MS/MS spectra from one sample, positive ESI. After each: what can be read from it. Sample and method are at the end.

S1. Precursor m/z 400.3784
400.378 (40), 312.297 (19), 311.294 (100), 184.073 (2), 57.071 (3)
Ion formula C24H50NO3+; adduct and structure open. Estimated probability 0.98. Eluted at 432 s.
Structure candidates for C24H50NO3 [M]+, most likely first: 2-hydroxyethyl-dimethyl-(2-octadecanoyloxyethyl)azanium, CCCCCCCCCCCCCCCCCC(=O)OCC[N+](C)(C)CCO, p=0.42; something else, p=0.58
Peak assignments: 400.378: C24H50NO3+ precursor; 311.294: C20H39O2+ (loss of C4H11NO)

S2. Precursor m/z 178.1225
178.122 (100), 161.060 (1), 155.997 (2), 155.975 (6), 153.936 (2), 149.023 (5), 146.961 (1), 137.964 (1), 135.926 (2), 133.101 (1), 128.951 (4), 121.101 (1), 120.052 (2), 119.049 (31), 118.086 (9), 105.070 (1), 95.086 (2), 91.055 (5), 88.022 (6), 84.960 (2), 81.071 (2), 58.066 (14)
Likely formula C11H15NO ([M+H]+, ion C11H16NO+). Estimated probability 0.98. Eluted at 332 s.
Peak assignments: 178.122: C11H16NO+ precursor; 133.101: C10H13+ (loss of CH3NO); 121.101: C9H13+ (loss of C2H3NO); 119.049: C8H7O+ (loss of C3H9N); 95.086: C7H11+ (loss of C4H5NO); 91.055: C7H7+ (loss of C4H9NO); 81.071: C6H9+ (loss of C5H7NO); 58.066: C3H8N+

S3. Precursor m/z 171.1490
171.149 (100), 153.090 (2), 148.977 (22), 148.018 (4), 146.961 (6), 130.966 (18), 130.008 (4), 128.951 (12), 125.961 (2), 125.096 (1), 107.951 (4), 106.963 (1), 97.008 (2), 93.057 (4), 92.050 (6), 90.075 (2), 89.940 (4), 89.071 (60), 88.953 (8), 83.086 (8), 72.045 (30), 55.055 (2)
Ion formula C9H19N2O+; adduct and structure open. Estimated probability 0.96. Eluted at 296 s.
Structure candidates for C9H18N2O [M+H]+, most likely first: 3-Cyclohexyl-1,1-dimethylurea, CN(C)C(=O)NC1CCCCC1, p=0.18; something else, p=0.82
Peak assignments: 171.149: C9H19N2O+ precursor; 92.050: C6H6N+ (loss of C3H13NO); 89.071: C3H9N2O+ (loss of C6H10); 83.086: C6H11+ (loss of C3H8N2O); 72.045: C3H6NO+ (loss of C6H13N); 55.055: C4H7+

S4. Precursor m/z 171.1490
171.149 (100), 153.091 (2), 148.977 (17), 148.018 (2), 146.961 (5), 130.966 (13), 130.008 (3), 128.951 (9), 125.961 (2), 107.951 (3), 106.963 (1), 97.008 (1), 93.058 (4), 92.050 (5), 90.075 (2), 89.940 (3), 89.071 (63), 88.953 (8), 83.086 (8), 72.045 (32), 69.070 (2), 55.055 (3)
Likely formula C9H18N2O ([M+H]+, ion C9H19N2O+). Estimated probability 0.93. Eluted at 324 s.
Structure candidates for C9H18N2O [M+H]+, most likely first: 3-Cyclohexyl-1,1-dimethylurea, CN(C)C(=O)NC1CCCCC1, p=0.36; something else, p=0.64
Peak assignments: 171.149: C9H19N2O+ precursor; 92.050: C6H6N+ (loss of C3H13NO); 89.071: C3H9N2O+ (loss of C6H10); 83.086: C6H11+ (loss of C3H8N2O); 72.045: C3H6NO+ (loss of C6H13N); 55.055: C4H7+

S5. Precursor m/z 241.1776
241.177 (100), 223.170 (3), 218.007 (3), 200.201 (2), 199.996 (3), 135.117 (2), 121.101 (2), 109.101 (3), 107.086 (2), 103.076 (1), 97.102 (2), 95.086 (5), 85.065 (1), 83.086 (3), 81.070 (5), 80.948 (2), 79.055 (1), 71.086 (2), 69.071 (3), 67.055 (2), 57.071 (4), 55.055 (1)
Likely formula C12H26O3 ([M+Na]+, ion C12H26NaO3+). Another ion of the same compound would help confirm this. Estimated probability 0.92. Eluted at 377 s.
Peak assignments: 241.177: C12H26NaO3+ precursor; 135.117: C10H15+; 121.101: C9H13+; 109.101: C8H13+; 107.086: C8H11+; 103.076: C5H11O2+; 97.102: C7H13+; 95.086: C7H11+; 85.065: C5H9O+; 83.086: C6H11+; 81.070: C6H9+; 79.055: C6H7+; 71.086: C5H11+; 69.071: C5H9+; 67.055: C5H7+; 57.071: C4H9+; 55.055: C4H7+

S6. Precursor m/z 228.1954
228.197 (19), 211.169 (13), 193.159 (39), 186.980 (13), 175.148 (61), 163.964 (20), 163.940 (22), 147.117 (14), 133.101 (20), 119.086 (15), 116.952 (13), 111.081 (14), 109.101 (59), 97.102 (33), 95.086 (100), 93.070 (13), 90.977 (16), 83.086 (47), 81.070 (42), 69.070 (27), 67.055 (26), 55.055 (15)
Ion formula C13H26NO2+; adduct and structure open. Estimated probability 1.00. Eluted at 383 s.
Peak assignments: 228.197: C13H26NO2+ precursor; 211.169: C13H23O2+ (loss of NH3); 193.159: C13H21O+ (loss of H2O + NH3); 175.148: C13H19+ (loss of 2 H2O + NH3); 147.117: C11H15+ (loss of C2H11NO2); 133.101: C10H13+ (loss of C3H13NO2); 119.086: C9H11+; 111.081: C7H11O+; 109.101: C8H13+; 97.102: C7H13+; 95.086: C7H11+; 93.070: C7H9+; 83.086: C6H11+; 81.070: C6H9+; 69.070: C5H9+; 67.055: C5H7+; 55.055: C4H7+

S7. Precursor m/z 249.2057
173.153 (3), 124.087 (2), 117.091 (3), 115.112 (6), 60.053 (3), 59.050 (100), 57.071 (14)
Likely formula C13H28O4 ([M+H]+, ion C13H29O4+). Estimated probability 0.99. Eluted at 316 s.
Structure candidates for C13H28O4 [M+H]+, most likely first: Tri(propylene glycol) butyl ether, CCCCOCC(C)OCC(C)OCC(C)O, p=0.11; 2-[2-(2-butoxypropoxy)propoxy]propan-1-ol, CCCCOC(C)COC(C)COC(C)CO, p=0.04; 3-[3-(3-butoxypropoxy)propoxy]propan-1-ol, CCCCOCCCOCCCOCCCO, p=0.03; something else, p=0.82
Peak assignments: 115.112: C7H15O+; 59.050: C3H7O+; 57.071: C4H9+

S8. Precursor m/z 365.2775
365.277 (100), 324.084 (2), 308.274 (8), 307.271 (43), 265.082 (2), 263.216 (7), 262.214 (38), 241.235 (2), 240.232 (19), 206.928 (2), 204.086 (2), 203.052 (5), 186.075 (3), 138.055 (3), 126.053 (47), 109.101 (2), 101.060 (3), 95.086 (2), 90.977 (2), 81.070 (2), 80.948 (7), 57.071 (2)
Lauramidopropyl betaine, CCCCCCCCCCCC(=O)NCCC[N+](C)(C)CC(=O)[O-] or a close isomer (C19H38N2O3, [M+Na]+). Likely class: Carboxylic acids and derivatives. Estimated probability 0.90. Eluted at 321 s.
Structure candidates for C19H38N2O3 [M+Na]+, most likely first: Lauramidopropyl betaine, CCCCCCCCCCCC(=O)NCCC[N+](C)(C)CC(=O)[O-], p=0.90; something else, p=0.10
Peak assignments: 365.277: C19H38N2NaO3+ precursor; 307.271: C17H36N2NaO+ (loss of C2H2O2); 262.214: C15H29NNaO+; 240.232: C15H30NO+; 138.055: C7H8NO2+; 126.053: C4H9NNaO2+; 109.101: C8H13+; 101.060: C5H9O2+; 95.086: C7H11+; 81.070: C6H9+; 57.071: C4H9+

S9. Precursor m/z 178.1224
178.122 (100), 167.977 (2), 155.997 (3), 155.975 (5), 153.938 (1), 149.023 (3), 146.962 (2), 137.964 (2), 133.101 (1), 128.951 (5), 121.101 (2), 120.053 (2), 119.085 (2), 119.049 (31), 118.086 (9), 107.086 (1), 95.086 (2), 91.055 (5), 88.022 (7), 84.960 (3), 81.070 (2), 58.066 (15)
Likely formula C11H15NO ([M+H]+, ion C11H16NO+). Estimated probability 0.98. Eluted at 309 s.
Peak assignments: 178.122: C11H16NO+ precursor; 133.101: C10H13+ (loss of CH3NO); 121.101: C9H13+ (loss of C2H3NO); 119.085: C9H11+ (loss of C2H5NO); 119.049: C8H7O+ (loss of C3H9N); 107.086: C8H11+ (loss of C3H5NO); 95.086: C7H11+ (loss of C4H5NO); 91.055: C7H7+ (loss of C4H9NO); 81.070: C6H9+ (loss of C5H7NO); 58.066: C3H8N+

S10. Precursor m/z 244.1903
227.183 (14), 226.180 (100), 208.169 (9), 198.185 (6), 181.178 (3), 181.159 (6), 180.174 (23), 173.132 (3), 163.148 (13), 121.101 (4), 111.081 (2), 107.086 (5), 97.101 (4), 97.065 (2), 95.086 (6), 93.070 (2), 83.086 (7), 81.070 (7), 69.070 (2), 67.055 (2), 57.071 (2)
Likely formula C13H25NO3 ([M+H]+, ion C13H26NO3+). Estimated probability 0.98. Eluted at 295 s.
Structure candidates for C13H25NO3 [M+H]+, most likely first: 13-amino-13-oxotridecanoic acid, NC(=O)CCCCCCCCCCCC(=O)O (in silico), p=0.21; something else, p=0.79
Peak assignments: 226.180: C13H24NO2+ (loss of H2O); 208.169: C13H22NO+ (loss of 2 H2O); 198.185: C12H24NO+ (loss of CH2O2); 181.159: C12H21O+ (loss of CH5NO2); 180.174: C12H22N+ (loss of CH2O2 + H2O); 163.148: C12H19+ (loss of CH7NO3); 107.086: C8H11+; 97.101: C7H13+; 95.086: C7H11+; 83.086: C6H11+; 81.070: C6H9+

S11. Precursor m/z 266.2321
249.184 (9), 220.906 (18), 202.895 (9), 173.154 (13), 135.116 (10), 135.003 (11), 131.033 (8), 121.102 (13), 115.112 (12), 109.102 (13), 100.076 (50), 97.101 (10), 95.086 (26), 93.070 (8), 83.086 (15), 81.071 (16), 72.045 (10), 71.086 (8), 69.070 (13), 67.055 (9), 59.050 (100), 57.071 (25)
Ion formula C13H32NO4+; adduct and structure open. Another ion of the same compound would help confirm this. Estimated probability 0.95. Eluted at 317 s.
Peak assignments: 173.154: C10H21O2+ (loss of C3H11NO2); 135.116: C10H15+; 121.102: C9H13+; 115.112: C7H15O+; 109.102: C8H13+; 97.101: C7H13+; 95.086: C7H11+; 93.070: C7H9+; 83.086: C6H11+; 81.071: C6H9+; 71.086: C5H11+; 69.070: C5H9+; 67.055: C5H7+; 59.050: C3H7O+; 57.071: C4H9+

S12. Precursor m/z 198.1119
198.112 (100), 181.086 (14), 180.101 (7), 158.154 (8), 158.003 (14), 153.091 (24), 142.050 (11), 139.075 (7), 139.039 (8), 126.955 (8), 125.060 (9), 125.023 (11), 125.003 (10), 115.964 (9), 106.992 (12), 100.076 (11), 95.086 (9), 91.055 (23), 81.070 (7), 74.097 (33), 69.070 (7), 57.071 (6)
Ion formula C10H16NO3+; adduct and structure open. Estimated probability 1.00. Eluted at 319 s.
Peak assignments: 198.112: C10H16NO3+ precursor; 181.086: C10H13O3+ (loss of NH3); 180.101: C10H14NO2+ (loss of H2O); 153.091: C9H13O2+ (loss of CH3NO); 142.050: C6H8NO3+ (loss of C4H8); 139.075: C8H11O2+ (loss of C2H5NO); 139.039: C7H7O3+ (loss of C3H9N); 125.060: C7H9O2+ (loss of C3H7NO); 125.023: C6H5O3+ (loss of C4H11N); 100.076: C5H10NO+ (loss of C5H6O2); 95.086: C7H11+; 91.055: C7H7+; 81.070: C6H9+; 74.097: C4H12N+; 69.070: C5H9+; 57.071: C4H9+

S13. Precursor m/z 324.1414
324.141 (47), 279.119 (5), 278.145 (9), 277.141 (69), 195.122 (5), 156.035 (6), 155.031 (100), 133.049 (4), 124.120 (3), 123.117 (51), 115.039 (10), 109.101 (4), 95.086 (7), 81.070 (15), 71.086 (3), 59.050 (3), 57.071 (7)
Likely formula C14H23NO6 ([M+Na]+, ion C14H23NNaO6+). Estimated probability 0.95. Eluted at 373 s.
Peak assignments: 324.141: C14H23NNaO6+ precursor; 279.119: C13H20NaO5+ (loss of CH3NO); 195.122: C8H19O5+; 155.031: C5H8NaO4+; 123.117: C9H15+; 115.039: C5H7O3+; 109.101: C8H13+; 95.086: C7H11+; 81.070: C6H9+; 57.071: C4H9+

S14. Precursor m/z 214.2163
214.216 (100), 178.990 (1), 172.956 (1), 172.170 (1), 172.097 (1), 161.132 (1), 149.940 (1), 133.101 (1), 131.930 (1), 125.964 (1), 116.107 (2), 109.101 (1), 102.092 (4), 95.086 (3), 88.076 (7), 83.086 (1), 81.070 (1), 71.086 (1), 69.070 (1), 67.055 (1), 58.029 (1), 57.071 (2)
Ion formula C13H28NO+; adduct and structure open. Estimated probability 1.00. Eluted at 404 s.
Peak assignments: 214.216: C13H28NO+ precursor; 172.170: C10H22NO+ (loss of C3H6); 116.107: C6H14NO+ (loss of C7H14); 109.101: C8H13+; 102.092: C5H12NO+; 95.086: C7H11+; 88.076: C4H10NO+; 83.086: C6H11+; 81.070: C6H9+; 71.086: C5H11+; 69.070: C5H9+; 67.055: C5H7+; 58.029: C2H4NO+; 57.071: C4H9+

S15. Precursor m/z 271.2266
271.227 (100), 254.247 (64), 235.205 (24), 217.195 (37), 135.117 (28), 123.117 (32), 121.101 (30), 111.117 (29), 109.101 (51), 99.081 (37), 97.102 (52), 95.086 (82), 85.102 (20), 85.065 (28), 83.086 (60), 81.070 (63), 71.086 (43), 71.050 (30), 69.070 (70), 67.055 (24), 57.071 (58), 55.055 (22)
Likely formula C16H30O3 ([M+H]+, ion C16H31O3+). Estimated probability 0.91. Eluted at 413 s.
Peak assignments: 271.227: C16H31O3+ precursor; 235.205: C16H27O+ (loss of 2 H2O); 217.195: C16H25+ (loss of 3 H2O); 135.117: C10H15+; 123.117: C9H15+; 121.101: C9H13+; 111.117: C8H15+; 109.101: C8H13+; 99.081: C6H11O+; 97.102: C7H13+; 95.086: C7H11+; 85.102: C6H13+; 85.065: C5H9O+; 83.086: C6H11+; 81.070: C6H9+; 71.086: C5H11+; 71.050: C4H7O+; 69.070: C5H9+; 67.055: C5H7+; 57.071: C4H9+; 55.055: C4H7+

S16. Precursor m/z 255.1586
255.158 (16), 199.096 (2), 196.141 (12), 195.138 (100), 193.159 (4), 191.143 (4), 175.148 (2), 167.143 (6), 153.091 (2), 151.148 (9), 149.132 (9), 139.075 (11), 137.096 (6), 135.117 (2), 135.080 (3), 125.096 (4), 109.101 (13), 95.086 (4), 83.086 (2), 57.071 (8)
Ion formula C14H23O4+; adduct and structure open. Estimated probability 0.99. Eluted at 324 s.
Peak assignments: 255.158: C14H23O4+ precursor; 195.138: C12H19O2+ (loss of C2H4O2); 193.159: C13H21O+ (loss of CH2O3); 191.143: C13H19O+ (loss of CH2O2 + H2O); 167.143: C11H19O+ (loss of C3H4O3); 151.148: C11H19+; 149.132: C11H17+; 139.075: C8H11O2+; 137.096: C9H13O+; 109.101: C8H13+; 95.086: C7H11+; 57.071: C4H9+

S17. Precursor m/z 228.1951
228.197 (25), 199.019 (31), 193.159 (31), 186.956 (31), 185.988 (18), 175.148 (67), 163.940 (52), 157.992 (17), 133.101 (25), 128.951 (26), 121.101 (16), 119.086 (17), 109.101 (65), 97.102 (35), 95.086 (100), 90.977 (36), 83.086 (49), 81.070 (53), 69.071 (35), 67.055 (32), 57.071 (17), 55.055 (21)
Precursor ion composition C13H26NO2+; no structure assigned. Eluted at 312 s.
Peak assignments: 228.197: C13H26NO2+ precursor; 193.159: C13H21O+ (loss of H2O + NH3); 175.148: C13H19+ (loss of 2 H2O + NH3); 133.101: C10H13+ (loss of C3H13NO2); 121.101: C9H13+; 119.086: C9H11+; 109.101: C8H13+; 97.102: C7H13+; 95.086: C7H11+; 83.086: C6H11+; 81.070: C6H9+; 69.071: C5H9+; 67.055: C5H7+; 57.071: C4H9+; 55.055: C4H7+

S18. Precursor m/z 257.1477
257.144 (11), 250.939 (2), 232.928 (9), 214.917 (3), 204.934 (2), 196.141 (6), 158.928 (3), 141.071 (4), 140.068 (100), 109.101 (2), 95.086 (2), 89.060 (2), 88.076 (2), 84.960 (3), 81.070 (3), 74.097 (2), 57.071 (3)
Ion formula C10H22N2NaO4+; adduct and structure open. Estimated probability 0.96. Eluted at 323 s.
Peak assignments: 140.068: C5H11NNaO2+

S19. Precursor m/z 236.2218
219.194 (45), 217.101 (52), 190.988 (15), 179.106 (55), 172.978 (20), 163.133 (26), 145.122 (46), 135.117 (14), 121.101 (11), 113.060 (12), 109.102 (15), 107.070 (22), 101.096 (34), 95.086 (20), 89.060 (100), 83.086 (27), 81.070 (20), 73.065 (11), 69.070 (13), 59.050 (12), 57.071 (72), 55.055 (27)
Likely formula C12H26O3 ([M+NH4]+, ion C12H30NO3+). Likely class: Organooxygen compounds. Estimated probability 0.96. Eluted at 379 s.
Structure candidates for C12H26O3 [M+NH4]+, most likely first: 1-[2-(2-butoxyethoxy)ethoxy]butane, CCCCOCCOCCOCCCC, p=0.39; something else, p=0.61
Peak assignments: 163.133: C8H19O3+ (loss of C4H11N); 121.101: C9H13+; 109.102: C8H13+; 107.070: C4H11O3+; 101.096: C6H13O+; 95.086: C7H11+; 83.086: C6H11+; 81.070: C6H9+; 73.065: C4H9O+; 69.070: C5H9+; 59.050: C3H7O+; 57.071: C4H9+; 55.055: C4H7+

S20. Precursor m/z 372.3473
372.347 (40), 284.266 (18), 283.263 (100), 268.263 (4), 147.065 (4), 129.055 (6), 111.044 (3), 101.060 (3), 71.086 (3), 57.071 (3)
Ion formula C22H46NO3+; adduct and structure open. Estimated probability 0.98. Eluted at 402 s.
Peak assignments: 372.347: C22H46NO3+ precursor; 283.263: C18H35O2+ (loss of C4H11NO); 129.055: C6H9O3+

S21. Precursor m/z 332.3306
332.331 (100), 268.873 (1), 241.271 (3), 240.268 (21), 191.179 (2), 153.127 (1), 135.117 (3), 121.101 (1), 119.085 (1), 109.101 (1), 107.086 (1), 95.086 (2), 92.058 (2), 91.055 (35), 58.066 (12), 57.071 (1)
Benzyl-dimethyl-tetradecylammonium, CCCCCCCCCCCCCC[N+](C)(C)Cc1ccccc1 or a close isomer (C23H42N, [M]+). Estimated probability 0.95. Eluted at 409 s.
Structure candidates for C23H42N [M]+, most likely first: Benzyl-dimethyl-tetradecylammonium, CCCCCCCCCCCCCC[N+](C)(C)Cc1ccccc1, p=0.95; something else, p=0.05
Peak assignments: 332.331: C23H42N+ precursor; 240.268: C16H34N+ (loss of C7H8); 191.179: C14H23+; 135.117: C10H15+; 95.086: C7H11+; 91.055: C7H7+; 58.066: C3H8N+

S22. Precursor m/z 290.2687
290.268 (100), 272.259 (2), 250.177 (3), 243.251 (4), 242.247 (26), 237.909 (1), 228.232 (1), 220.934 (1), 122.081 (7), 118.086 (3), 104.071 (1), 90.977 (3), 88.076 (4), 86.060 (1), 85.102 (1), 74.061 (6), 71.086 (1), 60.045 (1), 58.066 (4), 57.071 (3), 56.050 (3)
Likely formula C16H35NO3 ([M+H]+, ion C16H36NO3+). Estimated probability 0.90. Eluted at 321 s.
Structure candidates for C16H35NO3 [M+H]+, most likely first: N,N-bis(2-hydroxyethyl)dodecan-1-amine oxide, CCCCCCCCCCCC[N+]([O-])(CCO)CCO, p=0.49; something else, p=0.51
Peak assignments: 290.268: C16H36NO3+ precursor; 272.259: C16H34NO2+ (loss of H2O); 242.247: C15H32NO+ (loss of CH4O2); 122.081: C4H12NO3+; 118.086: C5H12NO2+; 88.076: C4H10NO+; 86.060: C4H8NO+; 74.061: C3H8NO+; 71.086: C5H11+; 58.066: C3H8N+; 57.071: C4H9+; 56.050: C3H6N+

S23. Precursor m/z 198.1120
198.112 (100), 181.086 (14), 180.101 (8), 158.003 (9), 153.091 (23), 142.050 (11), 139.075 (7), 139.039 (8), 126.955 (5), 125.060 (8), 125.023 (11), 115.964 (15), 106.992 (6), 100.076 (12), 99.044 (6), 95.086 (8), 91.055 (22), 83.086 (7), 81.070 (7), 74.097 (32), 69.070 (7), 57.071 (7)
Ion formula C10H16NO3+; adduct and structure open. Estimated probability 1.00. Eluted at 363 s.
Peak assignments: 198.112: C10H16NO3+ precursor; 181.086: C10H13O3+ (loss of NH3); 180.101: C10H14NO2+ (loss of H2O); 153.091: C9H13O2+ (loss of CH3NO); 142.050: C6H8NO3+ (loss of C4H8); 139.075: C8H11O2+ (loss of C2H5NO); 139.039: C7H7O3+ (loss of C3H9N); 125.060: C7H9O2+ (loss of C3H7NO); 125.023: C6H5O3+ (loss of C4H11N); 100.076: C5H10NO+ (loss of C5H6O2); 99.044: C5H7O2+ (loss of C5H9NO); 95.086: C7H11+; 91.055: C7H7+; 83.086: C6H11+; 81.070: C6H9+; 74.097: C4H12N+; 69.070: C5H9+; 57.071: C4H9+

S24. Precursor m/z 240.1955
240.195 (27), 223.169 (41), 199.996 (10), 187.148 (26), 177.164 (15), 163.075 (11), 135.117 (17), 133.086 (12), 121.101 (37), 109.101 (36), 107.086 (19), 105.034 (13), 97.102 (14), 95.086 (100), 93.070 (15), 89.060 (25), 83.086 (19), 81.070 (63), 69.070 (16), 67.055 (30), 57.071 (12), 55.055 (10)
Ion formula C14H26NO2+; adduct and structure open. Estimated probability 0.99. Eluted at 331 s.
Peak assignments: 240.195: C14H26NO2+ precursor; 223.169: C14H23O2+ (loss of NH3); 187.148: C14H19+ (loss of 2 H2O + NH3); 177.164: C13H21+ (loss of CH5NO2); 135.117: C10H15+; 121.101: C9H13+; 109.101: C8H13+; 107.086: C8H11+; 105.034: C7H5O+; 97.102: C7H13+; 95.086: C7H11+; 93.070: C7H9+; 83.086: C6H11+; 81.070: C6H9+; 69.070: C5H9+; 67.055: C5H7+; 57.071: C4H9+; 55.055: C4H7+

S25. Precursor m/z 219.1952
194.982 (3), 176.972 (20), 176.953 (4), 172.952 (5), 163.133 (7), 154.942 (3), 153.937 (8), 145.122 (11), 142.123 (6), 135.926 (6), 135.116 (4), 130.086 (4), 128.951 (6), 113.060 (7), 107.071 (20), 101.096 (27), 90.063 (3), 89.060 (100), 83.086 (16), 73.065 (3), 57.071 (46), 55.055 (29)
Ion formula C12H27O3+; adduct and structure open. Likely class: Organooxygen compounds. Estimated probability 1.00. Eluted at 378 s.
Peak assignments: 163.133: C8H19O3+ (loss of C4H8); 145.122: C8H17O2+ (loss of C4H10O); 107.071: C4H11O3+; 101.096: C6H13O+; 83.086: C6H11+; 57.071: C4H9+; 55.055: C4H7+

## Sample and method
Acquired on: Q Exactive
Sample metadata: method: polar-C18, positive PRM, Q Exactive Plus; run type: blank
Data set: Massive UTEP BB Pos PRM 04192019
Accession: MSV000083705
